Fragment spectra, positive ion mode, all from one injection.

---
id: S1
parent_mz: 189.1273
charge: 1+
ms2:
- [56.965, 18]
- [69.034, 9, "C4H5O+"]
- [85.028, 9]
- [93.070, 12, "C7H9+"]
- [97.065, 11, "C6H9O+"]
- [105.070, 14, "C8H9+"]
- [107.085, 13, "C8H11+"]
- [109.101, 9, "C8H13+"]
- [111.080, 8, "C7H11O+"]
- [119.086, 17, "C9H11+"]
- [125.096, 8, "C8H13O+"]
- [129.055, 8]
- [131.086, 13]
- [133.065, 10, "C9H9O+"]
- [133.101, 8]
- [135.081, 9, "C9H11O+"]
- [143.086, 19, "C11H11+"]
- [145.102, 24]
- [147.117, 24]
- [153.091, 18]
- [156.093, 22, "C12H12+•"]
- [159.081, 15, "C11H11O+"]
- [159.117, 11]
- [161.096, 14, "C11H13O+"]
- [171.080, 9]
- [171.117, 53, "C13H15+"]
- [172.039, 8]
- [189.127, 100, "precursor"]
ID: Composition C13H17O+; not identified further. (p = 1.00). Elutes at 1.7 min.

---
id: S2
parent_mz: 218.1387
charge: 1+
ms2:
- [56.965, 6]
- [69.070, 8, "C5H9+"]
- [79.054, 4]
- [81.070, 10, "C6H9+"]
- [83.049, 4]
- [86.097, 20]
- [87.044, 4]
- [93.070, 5, "C7H9+"]
- [95.085, 7, "C7H11+"]
- [97.065, 5, "C6H9O+"]
- [99.044, 27, "C5H7O2+"]
- [119.085, 8, "C9H11+"]
- [123.081, 11, "C8H11O+"]
- [125.060, 6, "C7H9O2+"]
- [127.075, 8, "C7H11O2+"]
- [137.096, 9, "C9H13O+"]
- [141.091, 6, "C8H13O2+"]
- [143.071, 9, "C7H11O3+"]
- [146.117, 10]
- [147.081, 6, "C10H11O+"]
- [155.107, 12, "C9H15O2+"]
- [158.060, 4]
- [159.055, 8]
- [165.091, 25, "C10H13O2+"]
- [182.118, 6, "C10H16NO2+"]
- [183.102, 100, "C10H15O3+"]
- [194.944, 4]
- [200.129, 9, "C10H18NO3+"]
ID: Composition C10H20NO4+; not identified further. (p = 1.00). Elutes at 1.6 min.

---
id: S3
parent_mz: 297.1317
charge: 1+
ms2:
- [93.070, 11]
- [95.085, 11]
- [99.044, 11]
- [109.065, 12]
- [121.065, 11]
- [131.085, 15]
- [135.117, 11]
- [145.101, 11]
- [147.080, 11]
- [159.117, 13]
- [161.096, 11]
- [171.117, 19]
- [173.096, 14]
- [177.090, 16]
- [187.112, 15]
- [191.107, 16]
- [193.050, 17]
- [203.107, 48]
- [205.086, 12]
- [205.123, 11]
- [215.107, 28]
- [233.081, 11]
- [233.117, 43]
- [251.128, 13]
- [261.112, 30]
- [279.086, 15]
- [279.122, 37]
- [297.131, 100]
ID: Not annotated. Elutes at 1.7 min.

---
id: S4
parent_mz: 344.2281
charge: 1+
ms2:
- [70.065, 6]
- [72.081, 8]
- [86.060, 3]
- [86.097, 12]
- [87.044, 3]
- [89.060, 100, "C4H9O2+"]
- [90.063, 3]
- [95.049, 3]
- [107.070, 3]
- [109.065, 2]
- [116.071, 16]
- [127.087, 2]
- [130.086, 10]
- [133.086, 59]
- [137.060, 8, "C8H9O2+"]
- [141.102, 4]
- [168.139, 5, "C10H18NO+"]
- [177.112, 15, "C8H17O4+"]
- [186.124, 11]
- [200.140, 4]
- [201.124, 7]
- [214.120, 3]
- [217.087, 2]
- [239.150, 3]
- [281.102, 2]
- [291.121, 2]
- [309.097, 3]
- [327.201, 31, "C14H31O8+"]
ID: Best structure, with high confidence: heptaethylene glycol, OCCOCCOCCOCCOCCOCCOCCO (C14H30O8, [M+NH4]+). Likely class: Organooxygen compounds. (p = 0.92). Elutes at 1.6 min.
Structure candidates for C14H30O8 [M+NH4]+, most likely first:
  heptaethylene glycol, OCCOCCOCCOCCOCCOCCOCCO (0.92)
  something else (0.08)

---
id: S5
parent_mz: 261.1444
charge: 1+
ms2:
- [69.070, 8, "C5H9+"]
- [71.049, 7, "C4H7O+"]
- [81.070, 6, "C6H9+"]
- [86.097, 100, "C5H12N+"]
- [88.039, 28, "C3H6NO2+"]
- [95.049, 5, "C6H7O+"]
- [95.086, 5, "C7H11+"]
- [110.024, 6, "C5H4NO2+"]
- [113.060, 25, "C6H9O2+"]
- [117.055, 5, "C5H9O3+"]
- [123.080, 19, "C8H11O+"]
- [131.070, 8, "C6H11O3+"]
- [132.102, 7, "C6H14NO2+"]
- [141.102, 25, "C7H13N2O+"]
- [146.118, 78, "C7H16NO2+"]
- [151.075, 9, "C9H11O2+"]
- [155.034, 4]
- [156.102, 6, "C8H14NO2+"]
- [166.086, 24, "C9H12NO2+"]
- [183.113, 14, "C9H15N2O2+"]
- [184.097, 5, "C9H14NO3+"]
- [201.123, 80, "C9H17N2O3+"]
- [202.127, 4]
- [226.108, 16, "C11H16NO4+"]
- [229.118, 4]
- [243.124, 4]
- [243.133, 4]
- [261.144, 5, "precursor"]
ID: C11H21N2O5+; most likely C11H20N2O5 as [M+H]+. No structure assigned. (p = 0.97). Elutes at 1.7 min.
Structure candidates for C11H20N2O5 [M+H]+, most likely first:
  CCC(C)C(NC(=O)C(N)CC(=O)O)C(=O)OC (0.07)
  COC(=O)C(CC(C)C)NC(=O)C(N)CC(=O)O (0.04)
  something else (0.89)

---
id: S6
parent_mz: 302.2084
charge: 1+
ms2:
- [58.066, 8, "C3H8N+"]
- [72.081, 67, "C4H10N+"]
- [84.960, 3]
- [86.097, 100, "C5H12N+"]
- [95.050, 3]
- [102.092, 2]
- [104.071, 7, "C4H10NO2+"]
- [107.086, 3]
- [137.060, 18, "C8H9O2+"]
- [144.102, 3]
- [145.101, 3]
- [158.118, 7, "C8H16NO2+"]
- [171.149, 36, "C9H19N2O+"]
- [185.165, 15, "C10H21N2O+"]
- [189.124, 10, "C8H17N2O3+"]
- [193.086, 3]
- [197.082, 2]
- [199.145, 14, "C10H19N2O2+"]
- [199.180, 24, "C11H23N2O+"]
- [203.108, 2]
- [203.139, 3]
- [211.098, 2]
- [213.160, 3]
- [225.076, 4]
- [227.176, 4]
- [239.090, 2]
- [267.121, 3]
- [285.095, 3]
ID: C14H28N3O4+; most likely C14H27N3O4 as [M+H]+. No structure assigned. (p = 0.93). Elutes at 1.3 min.

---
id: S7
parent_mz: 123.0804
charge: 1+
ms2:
- [56.965, 29]
- [67.055, 9, "C5H7+"]
- [70.013, 14]
- [79.018, 100, "C5H3O+"]
- [79.055, 5, "C6H7+"]
- [81.070, 9, "C6H9+"]
- [88.023, 59]
- [93.070, 2]
- [95.049, 31, "C6H7O+"]
- [95.086, 12, "C7H11+"]
- [97.028, 2]
- [100.024, 3]
- [105.070, 2]
- [123.081, 12, "precursor"]
ID: C8H11O+; most likely C8H10O as [M+H]+. No structure assigned. (p = 0.97). Elutes at 1.5 min.

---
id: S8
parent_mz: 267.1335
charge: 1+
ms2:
- [56.050, 10, "C3H6N+"]
- [58.066, 4, "C3H8N+"]
- [73.029, 4, "C3H5O2+"]
- [74.060, 100, "C3H8NO+"]
- [84.045, 3, "C4H6NO+"]
- [89.060, 4]
- [113.964, 3]
- [120.081, 35, "C8H10N+ phenylalanine immonium"]
- [166.086, 54, "C9H12NO2+"]
- [167.090, 3]
- [221.130, 9, "C12H17N2O2+"]
- [249.124, 4, "C13H17N2O3+"]
ID: Putatively H-Thr-Phe-OH (C13H18N2O4, [M+H]+): CC(O)C(N)C(=O)NC(Cc1ccccc1)C(=O)O No standard was run, so an isomer is possible. Belongs to Carboxylic acids and derivatives. Elutes at 1.0 min.

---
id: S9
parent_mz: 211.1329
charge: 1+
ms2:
- [71.049, 15, "C4H7O+"]
- [93.070, 18, "C7H9+"]
- [95.049, 27, "C6H7O+"]
- [95.086, 11, "C7H11+"]
- [99.044, 100, "C5H7O2+"]
- [105.070, 7, "C8H9+"]
- [107.086, 8, "C8H11+"]
- [109.065, 25, "C7H9O+"]
- [109.101, 6, "C8H13+"]
- [111.081, 4, "C7H11O+"]
- [119.086, 6, "C9H11+"]
- [123.080, 8, "C8H11O+"]
- [133.028, 5]
- [133.101, 16]
- [135.080, 41, "C9H11O+"]
- [147.080, 5, "C10H11O+"]
- [151.039, 6]
- [151.076, 4, "C9H11O2+"]
- [151.112, 13, "C10H15O+"]
- [153.091, 11, "C9H13O2+"]
- [165.055, 12]
- [165.091, 5, "C10H13O2+"]
- [169.122, 23, "C10H17O2+"]
- [175.112, 12, "C12H15O+"]
- [193.050, 12]
- [193.086, 4]
- [193.122, 11, "C12H17O2+"]
- [211.131, 7, "precursor"]
ID: Composition C12H19O3+; not identified further. (p = 1.00). Elutes at 1.7 min.

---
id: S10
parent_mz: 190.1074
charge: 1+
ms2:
- [56.965, 7]
- [69.034, 6, "C4H5O+"]
- [73.029, 6, "C3H5O2+"]
- [76.040, 17]
- [81.070, 15, "C6H9+"]
- [83.049, 5, "C5H7O+"]
- [87.044, 7, "C4H7O2+"]
- [93.070, 5, "C7H9+"]
- [105.070, 5]
- [105.963, 9]
- [109.065, 24, "C7H9O+"]
- [111.044, 33, "C6H7O2+"]
- [116.966, 22]
- [121.966, 13]
- [127.075, 31, "C7H11O2+"]
- [130.050, 5]
- [131.034, 5, "C5H7O4+"]
- [137.060, 87, "C8H9O2+"]
- [139.982, 40]
- [145.101, 7]
- [146.061, 5]
- [155.071, 43, "C8H11O3+"]
- [162.055, 45]
- [163.039, 5]
- [167.977, 61]
- [172.039, 5]
- [173.081, 100, "C8H13O4+"]
- [190.108, 7, "precursor"]
ID: C8H16NO4+; most likely C8H12O4 as [M+NH4]+. No structure assigned. (p = 0.91). Elutes at 1.3 min.

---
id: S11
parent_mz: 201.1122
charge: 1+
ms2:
- [56.965, 32]
- [71.049, 18, "C4H7O+"]
- [81.070, 100, "C6H9+"]
- [85.065, 19, "C5H9O+"]
- [95.049, 40, "C6H7O+"]
- [95.086, 61, "C7H11+"]
- [97.065, 18, "C6H9O+"]
- [99.044, 97, "C5H7O2+"]
- [109.065, 48, "C7H9O+"]
- [113.963, 30]
- [119.086, 37, "C9H11+"]
- [123.081, 73, "C8H11O+"]
- [125.060, 32, "C7H9O2+"]
- [127.075, 38, "C7H11O2+"]
- [128.951, 59]
- [131.974, 31]
- [137.060, 55, "C8H9O2+"]
- [137.096, 61, "C9H13O+"]
- [141.091, 18, "C8H13O2+"]
- [145.034, 16]
- [146.962, 42]
- [147.080, 19, "C10H11O+"]
- [155.070, 32, "C8H11O3+"]
- [155.107, 37, "C9H15O2+"]
- [155.975, 68]
- [165.091, 64, "C10H13O2+"]
- [177.957, 31]
- [183.102, 98, "C10H15O3+"]
ID: Composition C10H17O4+; not identified further. (p = 0.99). Elutes at 1.2 min.

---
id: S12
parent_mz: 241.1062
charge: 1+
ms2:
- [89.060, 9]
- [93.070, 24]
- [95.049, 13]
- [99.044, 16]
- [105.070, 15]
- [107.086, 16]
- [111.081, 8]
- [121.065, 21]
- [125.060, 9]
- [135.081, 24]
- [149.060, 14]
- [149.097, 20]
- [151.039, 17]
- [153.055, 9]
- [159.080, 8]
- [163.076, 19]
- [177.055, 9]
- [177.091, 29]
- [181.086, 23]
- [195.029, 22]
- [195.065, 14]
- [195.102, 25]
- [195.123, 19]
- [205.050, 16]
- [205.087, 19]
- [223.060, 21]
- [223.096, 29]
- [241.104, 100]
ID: No confident match or formula. Elutes at 1.4 min.

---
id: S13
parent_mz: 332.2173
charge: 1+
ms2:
- [72.081, 100, "C4H10N+"]
- [74.060, 5, "C3H8NO+"]
- [86.097, 72, "C5H12N+"]
- [102.055, 5, "C4H8NO2+"]
- [107.049, 6, "C7H7O+"]
- [116.071, 14, "C5H10NO2+"]
- [120.066, 3]
- [134.081, 43, "C5H12NO3+"]
- [137.060, 12, "C8H9O2+"]
- [144.066, 4, "C6H10NO3+"]
- [148.060, 4, "C5H10NO4+"]
- [149.060, 4]
- [157.134, 28, "C8H17N2O+"]
- [171.149, 70, "C9H19N2O+"]
- [172.153, 4]
- [185.129, 5, "C9H17N2O2+"]
- [185.166, 8, "C10H21N2O+"]
- [188.129, 5, "C9H18NO3+"]
- [199.144, 22, "C10H19N2O2+"]
- [199.181, 4, "C11H23N2O+"]
- [213.160, 4]
- [215.139, 11, "C10H19N2O3+"]
- [233.149, 4, "C10H21N2O4+"]
- [279.087, 3]
- [287.054, 3]
- [297.097, 5]
- [314.207, 5, "C15H28N3O4+"]
- [315.110, 4]
ID: C15H30N3O5+; most likely C15H29N3O5 as [M+H]+. No structure assigned. (p = 0.96). Elutes at 1.3 min.

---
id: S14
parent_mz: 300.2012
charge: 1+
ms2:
- [70.065, 20]
- [86.097, 34]
- [89.060, 71, "C4H9O2+"]
- [116.071, 100]
- [117.074, 2]
- [133.086, 38]
- [157.134, 41]
- [177.112, 10]
- [185.129, 10]
- [195.122, 2]
- [229.155, 3]
- [239.149, 3]
- [247.096, 2]
- [265.107, 2]
- [283.116, 4]
- [283.175, 27, "C12H27O7+"]
ID: Composition C12H30NO7+; not identified further. Likely class: Organooxygen compounds. (p = 1.00). Elutes at 1.5 min.

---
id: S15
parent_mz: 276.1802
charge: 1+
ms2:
- [71.050, 9, "C4H7O+"]
- [72.081, 24, "C4H10N+"]
- [79.055, 8, "C6H7+"]
- [81.070, 9, "C6H9+"]
- [86.096, 33, "C5H12N+"]
- [93.070, 16, "C7H9+"]
- [95.049, 9, "C6H7O+"]
- [95.086, 8, "C7H11+"]
- [97.065, 7, "C6H9O+"]
- [99.044, 7, "C5H7O2+"]
- [123.080, 10, "C8H11O+"]
- [131.086, 7]
- [139.076, 8, "C8H11O2+"]
- [144.066, 7, "C6H10NO3+"]
- [153.091, 7]
- [159.080, 7, "C11H11O+"]
- [162.076, 10, "C6H12NO4+"]
- [163.076, 7, "C10H11O2+"]
- [166.123, 38, "C10H16NO+"]
- [176.092, 29, "C7H14NO4+"]
- [177.092, 8, "C11H13O2+"]
- [181.086, 9, "C10H13O3+"]
- [184.133, 100, "C10H18NO2+"]
- [188.071, 23]
- [195.102, 24, "C11H15O3+"]
- [223.097, 21]
- [241.107, 28]
- [258.171, 42, "C13H24NO4+"]
ID: Best ion formula, uncertain: C13H26NO5+. (p = 0.86). Elutes at 1.5 min.

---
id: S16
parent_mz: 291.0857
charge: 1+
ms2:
- [95.050, 3, "C6H7O+"]
- [119.050, 2, "C8H7O+"]
- [123.044, 54, "C7H7O2+"]
- [139.039, 100, "C7H7O3+"]
- [140.043, 4]
- [147.044, 19, "C9H7O2+"]
- [151.040, 3, "C8H7O3+"]
- [161.059, 6, "C10H9O2+"]
- [165.055, 17, "C9H9O3+"]
- [207.065, 10, "C11H11O4+"]
- [291.087, 6, "precursor"]
ID: Putatively epicatechin (C15H14O6, [M+H]+): Oc1cc(O)c2c(c1)OC(c1ccc(O)c(O)c1)C(O)C2 Ambiguous: 3`,4,4`,5,7-Pentahydroxyflavan (Oc1cc(O)c2c(c1)OC(c1ccc(O)c(O)c1)CC2O) fits too. Belongs to Flavonoids. Elutes at 1.4 min.

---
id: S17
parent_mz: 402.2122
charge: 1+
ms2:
- [81.070, 7, "C6H9+"]
- [84.081, 5, "C5H10N+"]
- [86.096, 3]
- [99.044, 2]
- [101.023, 2]
- [102.091, 4]
- [123.117, 32]
- [145.050, 17, "C6H9O4+"]
- [162.077, 6, "C6H12NO4+"]
- [202.108, 100, "C9H16NO4+"]
- [203.111, 4]
- [228.122, 3]
- [402.213, 41, "precursor"]
ID: C19H32NO8+; most likely C19H31NO8 as [M+H]+. No structure assigned. Likely class: Carboxylic acids and derivatives. (p = 0.98). Elutes at 1.6 min.
Structure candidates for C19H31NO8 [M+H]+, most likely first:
  CC1(C)CC(OC(=O)CCC(=O)O)CC(C)(C)N1CCOC(=O)CCC(=O)O (in silico) (0.22)
  something else (0.78)

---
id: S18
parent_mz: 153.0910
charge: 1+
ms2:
- [55.018, 7, "C3H3O+"]
- [55.055, 6, "C4H7+"]
- [56.965, 22]
- [67.055, 8, "C5H7+"]
- [69.034, 6, "C4H5O+"]
- [70.942, 7]
- [79.054, 22, "C6H7+"]
- [81.034, 7, "C5H5O+"]
- [81.070, 14, "C6H9+"]
- [83.049, 9, "C5H7O+"]
- [93.033, 6, "C6H5O+"]
- [93.070, 51, "C7H9+"]
- [95.049, 100, "C6H7O+"]
- [97.065, 9, "C6H9O+"]
- [97.991, 6]
- [107.049, 9, "C7H7O+"]
- [107.086, 49, "C8H11+"]
- [109.065, 18, "C7H9O+"]
- [111.044, 37, "C6H7O2+"]
- [111.080, 21, "C7H11O+"]
- [111.968, 14]
- [125.060, 29, "C7H9O2+"]
- [125.096, 9, "C8H13O+"]
- [130.046, 7]
- [135.080, 30, "C9H11O+"]
- [136.039, 16]
- [151.039, 10]
- [153.091, 27, "precursor"]
ID: Composition C9H13O2+; not identified further. (p = 1.00). Elutes at 1.7 min.

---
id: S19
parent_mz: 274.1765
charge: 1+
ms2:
- [69.070, 3]
- [83.061, 48, "C4H7N2+"]
- [84.045, 37, "C4H6NO+"]
- [86.097, 58, "C5H12N+"]
- [95.049, 3]
- [101.071, 6, "C4H9N2O+"]
- [129.066, 14, "C5H9N2O2+"]
- [141.066, 3]
- [142.086, 3]
- [146.118, 40, "C7H16NO2+"]
- [151.039, 3]
- [153.091, 3]
- [162.076, 4]
- [169.134, 3]
- [193.086, 2]
- [193.123, 2]
- [196.145, 30, "C10H18N3O+"]
- [197.129, 81, "C10H17N2O2+"]
- [198.132, 5]
- [211.134, 2]
- [221.081, 2]
- [221.117, 3]
- [225.124, 7, "C11H17N2O3+"]
- [239.091, 4]
- [256.166, 100, "C12H22N3O3+"]
- [257.102, 3]
- [257.148, 30]
- [257.170, 5]
ID: C12H24N3O4+; most likely C12H23N3O4 as [M+H]+. No structure assigned. Likely class: Carboxylic acids and derivatives. (p = 0.98). Elutes at 1.6 min.
Structure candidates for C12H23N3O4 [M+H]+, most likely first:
  COC(=O)C(CC(C)C)NC(=O)C(N)CCC(N)=O (in silico) (0.18)
  something else (0.82)

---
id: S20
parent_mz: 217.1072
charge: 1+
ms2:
- [56.965, 5]
- [57.034, 9, "C3H5O+"]
- [69.070, 49, "C5H9+"]
- [73.065, 7, "C4H9O+"]
- [79.054, 14, "C6H7+"]
- [81.070, 4, "C6H9+"]
- [86.097, 14]
- [88.112, 6]
- [93.070, 4]
- [95.049, 4, "C6H7O+"]
- [97.065, 23, "C6H9O+"]
- [99.044, 17, "C5H7O2+"]
- [115.075, 8, "C6H11O2+"]
- [123.080, 5, "C8H11O+"]
- [125.060, 16, "C7H9O2+"]
- [127.075, 5, "C7H11O2+"]
- [137.096, 5, "C9H13O+"]
- [143.070, 100, "C7H11O3+"]
- [144.074, 4]
- [153.091, 5, "C9H13O2+"]
- [155.107, 7, "C9H15O2+"]
- [158.060, 16]
- [161.081, 21, "C7H13O4+"]
- [165.091, 14]
- [183.102, 45]
- [199.097, 6, "C10H15O4+"]
- [200.128, 7]
- [217.107, 42, "precursor"]
ID: The ion is best explained as C10H17O5+. Elutes at 1.5 min.

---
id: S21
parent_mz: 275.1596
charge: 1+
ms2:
- [58.066, 4]
- [69.070, 7, "C5H9+"]
- [74.061, 3]
- [81.070, 2]
- [84.045, 41, "C4H6NO+"]
- [85.029, 2]
- [86.097, 69, "C5H12N+"]
- [90.055, 4]
- [95.049, 5, "C6H7O+"]
- [99.044, 6, "C5H7O2+"]
- [102.055, 5, "C4H8NO2+"]
- [109.065, 3]
- [129.066, 16, "C5H9N2O2+"]
- [135.080, 3]
- [141.066, 4]
- [146.118, 51, "C7H16NO2+"]
- [147.120, 2]
- [153.091, 10, "C9H13O2+"]
- [157.100, 2]
- [159.092, 2]
- [169.134, 2]
- [175.112, 3]
- [197.129, 100, "C10H17N2O2+"]
- [198.132, 5]
- [211.132, 8]
- [225.124, 9, "C11H17N2O3+"]
- [241.107, 4]
- [257.150, 33, "C12H21N2O4+"]
ID: C12H23N2O5+; most likely C12H22N2O5 as [M+H]+. No structure assigned. Likely class: Carboxylic acids and derivatives. (p = 0.96). Elutes at 1.7 min.
Structure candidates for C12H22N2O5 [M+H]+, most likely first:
  COC(=O)C(CC(C)C)NC(=O)C(N)CCC(=O)O (in silico) (0.18)
  something else (0.82)

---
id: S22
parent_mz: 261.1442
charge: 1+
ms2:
- [84.045, 34, "C4H6NO+"]
- [86.060, 2, "C4H8NO+"]
- [86.097, 100, "C5H12N+"]
- [87.100, 2]
- [130.050, 15, "C5H8NO3+"]
- [132.102, 70, "C6H14NO2+"]
- [133.105, 2]
- [142.050, 3, "C6H8NO3+"]
- [169.086, 3, "C9H13O3+"]
- [198.112, 15, "C10H16NO3+"]
- [237.908, 3]
- [244.118, 13, "C11H18NO5+"]
- [261.146, 13, "precursor"]
ID: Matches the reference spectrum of gamma-Glutamylleucine. Formula C11H20N2O5, ion [M+H]+, structure CC(C)CC(N=C(O)CCC(N)C(=O)O)C(=O)O. No standard was run, so an isomer is possible. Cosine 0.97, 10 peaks. Elutes at 1.1 min.

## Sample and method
Source given for the study: environmental samples
Acquired on: Q Exactive
Preparation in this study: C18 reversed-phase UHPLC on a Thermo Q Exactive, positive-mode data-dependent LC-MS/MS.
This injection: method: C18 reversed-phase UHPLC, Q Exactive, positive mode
Data set: EMP 500 Metabolomics
